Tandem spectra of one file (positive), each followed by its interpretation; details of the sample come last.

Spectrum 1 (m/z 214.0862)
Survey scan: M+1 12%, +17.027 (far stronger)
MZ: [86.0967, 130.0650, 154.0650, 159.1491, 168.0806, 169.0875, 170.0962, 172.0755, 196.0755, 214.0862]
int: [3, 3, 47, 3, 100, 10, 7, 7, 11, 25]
C13H12NO2+; most likely C13H11NO2 as [M+H]+. No structure assigned. Elutes at 340 s. CE 30.
Possible structures for C13H11NO2 [M+H]+ (probability): 5-(1H-indol-3-yl)penta-2,4-dienoic acid, O=C(O)C=CC=Cc1c[nH]c2ccccc12, p=0.07; 2-(3H-pyrrolo[1,2-a]indol-3-yl)acetic acid, O=C(O)CC1C=Cn2c1cc1ccccc12, p=0.05; something else, p=0.88

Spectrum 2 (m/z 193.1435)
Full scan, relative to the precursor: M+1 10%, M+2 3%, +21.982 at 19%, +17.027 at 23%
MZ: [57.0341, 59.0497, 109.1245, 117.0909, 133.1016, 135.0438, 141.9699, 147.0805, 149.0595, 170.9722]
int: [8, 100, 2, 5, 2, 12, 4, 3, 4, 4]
C9H21O4+; most likely C9H20O4 as [M+H]+. No structure assigned. Likely class: Organooxygen compounds. Elutes at 342 s. CE 30.
Possible structures for C9H20O4 [M+H]+ (probability): 2-[2-(2-hydroxypropoxy)propoxy]propan-1-ol, CC(O)COC(C)COC(C)CO, p=0.34; 3-[3-(3-hydroxypropoxy)propoxy]propan-1-ol, OCCCOCCCOCCCO, p=0.28; 1-[2-(2-hydroxypropoxy)propoxy]propan-2-ol, CC(O)COCC(C)OCC(C)O, p=0.05; something else, p=0.33

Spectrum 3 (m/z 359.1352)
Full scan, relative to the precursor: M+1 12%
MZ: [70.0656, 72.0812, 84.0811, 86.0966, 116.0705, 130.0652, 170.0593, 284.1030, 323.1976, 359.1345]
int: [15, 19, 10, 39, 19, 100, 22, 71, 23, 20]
Composition C17H19N4O5+; not identified further. Another ion of the same compound would help confirm this. Elutes at 343 s. CE 30.

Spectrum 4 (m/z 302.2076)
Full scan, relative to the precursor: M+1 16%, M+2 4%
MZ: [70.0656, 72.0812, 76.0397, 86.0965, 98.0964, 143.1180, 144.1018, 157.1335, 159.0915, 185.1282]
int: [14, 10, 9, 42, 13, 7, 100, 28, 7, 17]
C14H28N3O4+; most likely C14H27N3O4 as [M+H]+. No structure assigned. Elutes at 343 s. CE 30.

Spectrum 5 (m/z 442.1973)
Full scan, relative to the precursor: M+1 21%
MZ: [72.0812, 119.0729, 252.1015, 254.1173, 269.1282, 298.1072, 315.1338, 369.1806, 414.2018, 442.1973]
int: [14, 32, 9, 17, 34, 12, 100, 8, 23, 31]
C23H28N3O6+; most likely C23H27N3O6 as [M+H]+. No structure assigned. Likely class: Carboxylic acids and derivatives. Elutes at 343 s. CE 30.
Possible structures for C23H27N3O6 [M+H]+ (probability): CC(C)C1NC(=O)C(N)Cc2ccc(O)c(c2)Oc2ccc(cc2)CC(C(=O)O)NC1=O (in silico), p=0.17; something else, p=0.83

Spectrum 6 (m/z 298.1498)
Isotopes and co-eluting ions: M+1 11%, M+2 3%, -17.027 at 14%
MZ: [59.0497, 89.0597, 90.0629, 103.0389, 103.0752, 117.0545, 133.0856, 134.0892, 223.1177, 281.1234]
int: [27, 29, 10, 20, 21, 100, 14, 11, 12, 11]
Composition C11H24NO8+; not identified further. Elutes at 344 s. CE 30.

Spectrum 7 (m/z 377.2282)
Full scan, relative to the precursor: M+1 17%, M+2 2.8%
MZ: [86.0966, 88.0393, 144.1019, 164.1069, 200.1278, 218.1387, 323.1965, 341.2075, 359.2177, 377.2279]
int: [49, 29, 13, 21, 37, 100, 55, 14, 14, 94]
C17H33N2O7+; most likely C17H32N2O7 as [M+H]+. No structure assigned. Likely class: Carboxylic acids and derivatives. Elutes at 344 s. CE 30.

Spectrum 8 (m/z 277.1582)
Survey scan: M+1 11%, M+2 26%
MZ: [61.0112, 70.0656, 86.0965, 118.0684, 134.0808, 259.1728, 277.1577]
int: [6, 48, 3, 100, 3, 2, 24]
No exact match. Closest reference: Met-Leu, CSCCC(N)C(=O)NC(CC(C)C)C(=O)O ([M+H]+ 263.1424), shifted by +14.0157 (+CH2). So [M+H]+ of C12H24N2O3S. Probably one more CH2 (methylated form or homolog); the site is not known. Elutes at 345 s. CE 30.

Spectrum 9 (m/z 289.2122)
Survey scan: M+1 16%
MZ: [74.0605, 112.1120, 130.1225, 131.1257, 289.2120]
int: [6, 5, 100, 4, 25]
C14H29N2O4+; most likely C14H28N2O4 as [M+H]+. No structure assigned. Likely class: Carboxylic acids and derivatives. Elutes at 345 s. CE 30.

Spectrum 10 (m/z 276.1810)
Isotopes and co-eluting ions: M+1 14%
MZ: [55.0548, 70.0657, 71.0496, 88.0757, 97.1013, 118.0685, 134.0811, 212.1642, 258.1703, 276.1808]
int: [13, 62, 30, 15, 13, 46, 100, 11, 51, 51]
C13H26NO5+; most likely C13H25NO5 as [M+H]+. No structure assigned. Elutes at 346 s. CE 30.

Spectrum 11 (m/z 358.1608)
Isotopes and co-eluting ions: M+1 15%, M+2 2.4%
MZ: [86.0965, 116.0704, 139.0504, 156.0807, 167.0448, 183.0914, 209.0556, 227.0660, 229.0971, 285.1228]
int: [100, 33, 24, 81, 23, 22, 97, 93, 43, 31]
C15H24N3O7+; most likely C15H23N3O7 as [M+H]+. No structure assigned. Elutes at 347 s. CE 30.

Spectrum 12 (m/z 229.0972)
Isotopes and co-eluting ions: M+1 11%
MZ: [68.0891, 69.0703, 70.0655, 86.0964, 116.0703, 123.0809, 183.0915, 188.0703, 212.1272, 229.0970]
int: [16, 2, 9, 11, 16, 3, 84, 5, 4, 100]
Ion formula probably C13H13N2O2+. Elutes at 348 s. CE 30.

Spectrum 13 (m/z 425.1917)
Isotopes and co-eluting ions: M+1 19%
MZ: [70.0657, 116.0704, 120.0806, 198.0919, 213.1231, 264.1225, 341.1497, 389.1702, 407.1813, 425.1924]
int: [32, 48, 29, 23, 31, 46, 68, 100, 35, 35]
C20H29N2O8+; most likely C20H28N2O8 as [M+H]+. No structure assigned. Likely class: Carboxylic acids and derivatives. Elutes at 348 s. CE 30.
Possible structures for C20H28N2O8 [M+H]+ (probability): O=C(CNC(Cc1ccccc1)C(=O)N1CCCC1C(=O)O)C(O)C(O)C(O)CO (in silico), p=0.13; O=C(O)C1CCCN1C(=O)C(Cc1ccccc1)NCC1(O)OC(CO)C(O)C1O (in silico), p=0.04; something else, p=0.83

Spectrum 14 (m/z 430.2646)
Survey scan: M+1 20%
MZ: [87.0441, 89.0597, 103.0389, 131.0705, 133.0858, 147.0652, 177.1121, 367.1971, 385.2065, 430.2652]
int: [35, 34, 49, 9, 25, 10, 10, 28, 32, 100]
C18H40NO10+; most likely C18H36O10 as [M+NH4]+. No structure assigned. Elutes at 349 s. CE 30.
Possible structures for C18H36O10 [M+NH4]+ (probability): CCOC(=O)COCCOCCOCCOCCOCCOCCOCCO, p=0.35; COC(=O)CCOCCOCCOCCOCCOCCOCCOCCO, p=0.13; something else, p=0.52

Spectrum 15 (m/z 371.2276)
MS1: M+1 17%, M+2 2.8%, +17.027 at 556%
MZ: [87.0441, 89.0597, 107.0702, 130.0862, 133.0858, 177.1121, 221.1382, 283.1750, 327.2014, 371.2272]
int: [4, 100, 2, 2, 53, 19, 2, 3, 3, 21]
Composition C16H35O9+; not identified further. Likely class: Organooxygen compounds. Elutes at 350 s. CE 30.

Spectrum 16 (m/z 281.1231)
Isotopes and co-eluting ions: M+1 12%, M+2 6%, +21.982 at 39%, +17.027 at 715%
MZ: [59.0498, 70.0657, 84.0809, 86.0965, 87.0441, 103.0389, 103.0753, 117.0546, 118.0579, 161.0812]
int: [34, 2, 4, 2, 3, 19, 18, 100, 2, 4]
C11H21O8+; most likely C11H20O8 as [M+H]+. No structure assigned. Elutes at 350 s. CE 30.
Possible structures for C11H20O8 [M+H]+ (probability): COC(=O)COCCOCCOCCOCC(=O)O, p=0.51; something else, p=0.49

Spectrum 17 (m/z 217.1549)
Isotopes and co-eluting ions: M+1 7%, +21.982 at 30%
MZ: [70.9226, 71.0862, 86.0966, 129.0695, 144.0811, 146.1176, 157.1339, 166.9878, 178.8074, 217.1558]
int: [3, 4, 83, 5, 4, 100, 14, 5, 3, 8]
C10H21N2O3+; most likely C10H20N2O3 as [M+H]+. No structure assigned. Likely class: Carboxylic acids and derivatives. Elutes at 350 s. CE 30.

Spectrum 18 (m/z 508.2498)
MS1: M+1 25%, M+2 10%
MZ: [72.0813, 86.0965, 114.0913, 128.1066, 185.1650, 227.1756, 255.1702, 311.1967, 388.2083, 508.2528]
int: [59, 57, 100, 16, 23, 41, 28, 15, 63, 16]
C21H38N3O11+; most likely C21H37N3O11 as [M+H]+. No structure assigned. Elutes at 351 s. CE 30.

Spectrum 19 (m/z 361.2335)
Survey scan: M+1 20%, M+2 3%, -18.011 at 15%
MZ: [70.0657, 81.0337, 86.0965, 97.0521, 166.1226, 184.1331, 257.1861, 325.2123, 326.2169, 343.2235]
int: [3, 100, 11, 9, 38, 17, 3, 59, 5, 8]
Formula C17H32N2O6 ([M+H]+), rings plus double bonds: 3. No structure assigned. Elutes at 352 s. CE 30.

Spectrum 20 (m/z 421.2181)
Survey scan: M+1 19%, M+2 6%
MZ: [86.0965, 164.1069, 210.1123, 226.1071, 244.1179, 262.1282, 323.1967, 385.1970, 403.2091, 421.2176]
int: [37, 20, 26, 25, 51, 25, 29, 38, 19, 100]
C18H33N2O9+; most likely C18H32N2O9 as [M+H]+. No structure assigned. Likely class: Carboxylic acids and derivatives. Elutes at 352 s. CE 30.

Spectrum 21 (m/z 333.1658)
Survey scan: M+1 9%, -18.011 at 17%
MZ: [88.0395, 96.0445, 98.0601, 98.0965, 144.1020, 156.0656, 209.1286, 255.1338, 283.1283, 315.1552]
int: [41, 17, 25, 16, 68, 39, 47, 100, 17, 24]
Ion formula probably C14H25N2O7+. Elutes at 353 s. CE 30.

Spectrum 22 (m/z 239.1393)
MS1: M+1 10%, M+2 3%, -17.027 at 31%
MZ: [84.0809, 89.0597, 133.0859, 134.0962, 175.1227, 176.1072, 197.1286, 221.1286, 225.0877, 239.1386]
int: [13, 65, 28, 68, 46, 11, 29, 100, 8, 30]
C12H19N2O3+; most likely C12H18N2O3 as [M+H]+. No structure assigned. Likely class: Carboxylic acids and derivatives. Elutes at 354 s. CE 30.

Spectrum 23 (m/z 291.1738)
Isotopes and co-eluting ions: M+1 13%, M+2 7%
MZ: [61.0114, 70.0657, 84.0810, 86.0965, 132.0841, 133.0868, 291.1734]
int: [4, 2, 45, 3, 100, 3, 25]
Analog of Met-Leu (CSCCC(N)C(=O)NC(CC(C)C)C(=O)O); mass difference +28.0313, +C2H4. So [M+H]+ of C13H26N2O3S. The scaffold is a hypothesis. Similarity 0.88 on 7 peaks. Elutes at 355 s. CE 30.

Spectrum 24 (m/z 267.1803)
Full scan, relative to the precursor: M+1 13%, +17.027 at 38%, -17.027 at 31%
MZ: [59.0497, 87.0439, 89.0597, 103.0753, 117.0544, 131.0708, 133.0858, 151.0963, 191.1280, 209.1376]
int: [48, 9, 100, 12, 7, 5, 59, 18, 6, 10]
Composition C12H27O6+; not identified further. Likely class: Organooxygen compounds. Elutes at 355 s. CE 30.

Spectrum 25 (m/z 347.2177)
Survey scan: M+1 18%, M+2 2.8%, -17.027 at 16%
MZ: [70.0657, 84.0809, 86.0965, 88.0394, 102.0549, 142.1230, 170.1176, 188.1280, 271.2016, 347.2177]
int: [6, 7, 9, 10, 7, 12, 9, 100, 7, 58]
Best formula C16H30N2O6 as [M+H]+; not identified further. Elutes at 356 s. CE 30.

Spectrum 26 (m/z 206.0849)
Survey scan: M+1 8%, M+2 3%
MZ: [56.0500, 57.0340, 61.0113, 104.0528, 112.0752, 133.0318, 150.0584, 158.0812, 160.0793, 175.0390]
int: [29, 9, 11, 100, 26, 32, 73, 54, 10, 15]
Level 2: C8H15NO3S | [M+H]+ | CCC(=O)NC(CCSC)C(=O)O. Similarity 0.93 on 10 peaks. Elutes at 356 s. CE 30.

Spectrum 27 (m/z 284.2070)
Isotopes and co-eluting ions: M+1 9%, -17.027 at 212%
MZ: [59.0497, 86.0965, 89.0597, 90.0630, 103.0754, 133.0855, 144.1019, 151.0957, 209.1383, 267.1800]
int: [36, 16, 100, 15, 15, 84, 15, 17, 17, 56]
C12H30NO6+; most likely C12H26O6 as [M+NH4]+. No structure assigned. Likely class: Organooxygen compounds. Elutes at 358 s. CE 30.
Possible structures for C12H26O6 [M+NH4]+ (probability): CC(CO)OCC(C)OCCOCCOCCO (in silico), p=0.05; CC(O)COC(C)COCCOCCOCCO (in silico), p=0.05; COCCOCCOCCOCCOC(C)CO, p=0.03; something else, p=0.87

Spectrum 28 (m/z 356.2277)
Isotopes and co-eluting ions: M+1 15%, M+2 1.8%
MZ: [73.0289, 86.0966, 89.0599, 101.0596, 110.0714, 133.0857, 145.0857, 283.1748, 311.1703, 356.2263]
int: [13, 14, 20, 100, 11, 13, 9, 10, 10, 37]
C15H34NO8+; most likely C15H30O8 as [M+NH4]+. No structure assigned. Elutes at 359 s. CE 30.
Possible structures for C15H30O8 [M+NH4]+ (probability): CCOC(=O)CCOCCOCCOCCOCCOCCO, p=0.09; CCC(=O)OCCOCCOCCOCCOCCOCCO (in silico), p=0.09; O=CCCOCCOCCOCCOCCOCCOCCO (in silico), p=0.04; something else, p=0.78

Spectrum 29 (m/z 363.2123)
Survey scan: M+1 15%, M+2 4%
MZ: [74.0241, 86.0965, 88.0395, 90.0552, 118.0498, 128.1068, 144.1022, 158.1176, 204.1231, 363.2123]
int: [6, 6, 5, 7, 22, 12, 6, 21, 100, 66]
Ion formula probably C16H31N2O7+. Elutes at 361 s. CE 30.

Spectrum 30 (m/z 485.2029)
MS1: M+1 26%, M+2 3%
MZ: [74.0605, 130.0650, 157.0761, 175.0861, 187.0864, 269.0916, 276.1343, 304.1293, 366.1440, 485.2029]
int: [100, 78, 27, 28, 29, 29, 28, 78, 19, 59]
C24H29N4O7+; most likely C24H28N4O7 as [M+H]+. No structure assigned. Elutes at 362 s. CE 30.

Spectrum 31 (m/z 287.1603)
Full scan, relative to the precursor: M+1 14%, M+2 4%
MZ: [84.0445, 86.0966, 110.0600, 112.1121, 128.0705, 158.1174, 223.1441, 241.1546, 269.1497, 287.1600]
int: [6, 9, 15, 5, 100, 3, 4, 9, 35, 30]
C13H23N2O5+; most likely C13H22N2O5 as [M+H]+. No structure assigned. Elutes at 364 s. CE 30.

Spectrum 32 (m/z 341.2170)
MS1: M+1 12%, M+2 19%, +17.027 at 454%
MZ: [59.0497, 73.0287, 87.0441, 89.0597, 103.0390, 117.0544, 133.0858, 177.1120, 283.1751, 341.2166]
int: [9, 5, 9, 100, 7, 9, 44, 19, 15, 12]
C15H33O8+; most likely C15H32O8 as [M+H]+. No structure assigned. Elutes at 364 s. CE 30.
Possible structures for C15H32O8 [M+H]+ (probability): CC(O)COCCOCCOCCOCCOCCOCCO, p=0.26; COCCOCCOCCOCCOCCOCCOCCO, p=0.21; OCCCOCCOCCOCCOCCOCCOCCO, p=0.10; CC(CO)OCCOCCOCCOCCOCCOCCO (in silico), p=0.08; something else, p=0.35

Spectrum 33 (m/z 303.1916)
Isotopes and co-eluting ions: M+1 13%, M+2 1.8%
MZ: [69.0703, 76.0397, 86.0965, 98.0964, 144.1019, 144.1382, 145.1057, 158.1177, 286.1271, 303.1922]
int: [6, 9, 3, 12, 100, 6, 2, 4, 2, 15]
C14H27N2O5+; most likely C14H26N2O5 as [M+H]+. No structure assigned. Likely class: Carboxylic acids and derivatives. Elutes at 365 s. CE 30.

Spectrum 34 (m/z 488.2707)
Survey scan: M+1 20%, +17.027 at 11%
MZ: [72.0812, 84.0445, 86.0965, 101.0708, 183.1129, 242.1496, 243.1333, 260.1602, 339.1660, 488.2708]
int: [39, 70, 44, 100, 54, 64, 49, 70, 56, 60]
C21H38N5O8+; most likely C21H37N5O8 as [M+H]+. No structure assigned. Elutes at 366 s. CE 30.

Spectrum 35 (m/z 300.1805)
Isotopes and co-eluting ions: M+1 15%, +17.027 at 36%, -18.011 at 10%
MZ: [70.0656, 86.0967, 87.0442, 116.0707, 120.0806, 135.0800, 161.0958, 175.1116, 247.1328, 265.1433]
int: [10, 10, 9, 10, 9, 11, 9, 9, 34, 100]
C15H26NO5+; most likely C15H22O5 as [M+NH4]+. No structure assigned. Elutes at 367 s. CE 30.

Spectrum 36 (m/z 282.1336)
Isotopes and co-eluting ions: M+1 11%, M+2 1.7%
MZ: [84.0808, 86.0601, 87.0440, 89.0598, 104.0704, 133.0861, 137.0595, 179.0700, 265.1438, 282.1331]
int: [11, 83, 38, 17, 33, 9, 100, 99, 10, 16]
C14H20NO5+; most likely C14H19NO5 as [M+H]+. No structure assigned. Elutes at 367 s. CE 30.
Possible structures for C14H19NO5 [M+H]+ (probability): COc1cc(CCC(=O)NCCCC(=O)O)ccc1O, p=0.48; something else, p=0.52

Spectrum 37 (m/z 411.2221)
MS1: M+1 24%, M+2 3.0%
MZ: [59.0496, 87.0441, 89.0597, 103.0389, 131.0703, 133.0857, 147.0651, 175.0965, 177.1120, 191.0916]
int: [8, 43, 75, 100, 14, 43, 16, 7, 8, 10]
C18H35O10+; most likely C18H34O10 as [M+H]+. No structure assigned. Elutes at 370 s. CE 30.
Possible structures for C18H34O10 [M+H]+ (probability): O=C1COCCOCCOCCOCCOCCOCCOCCOCCO1 (in silico), p=0.15; something else, p=0.85

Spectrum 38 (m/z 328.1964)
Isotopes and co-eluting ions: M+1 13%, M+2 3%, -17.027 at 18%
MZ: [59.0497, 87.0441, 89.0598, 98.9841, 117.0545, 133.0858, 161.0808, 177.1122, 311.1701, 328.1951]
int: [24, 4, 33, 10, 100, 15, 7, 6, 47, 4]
C13H30NO8+; most likely C13H26O8 as [M+NH4]+. No structure assigned. Elutes at 371 s. CE 30.
Possible structures for C13H26O8 [M+NH4]+ (probability): O=COCCOCCOCCOCCOCCOCCO, p=0.45; COC(=O)COCCOCCOCCOCCOCCO, p=0.11; something else, p=0.44

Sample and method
Mass spectrometer: Thermo Scientific Q Exactive Plus
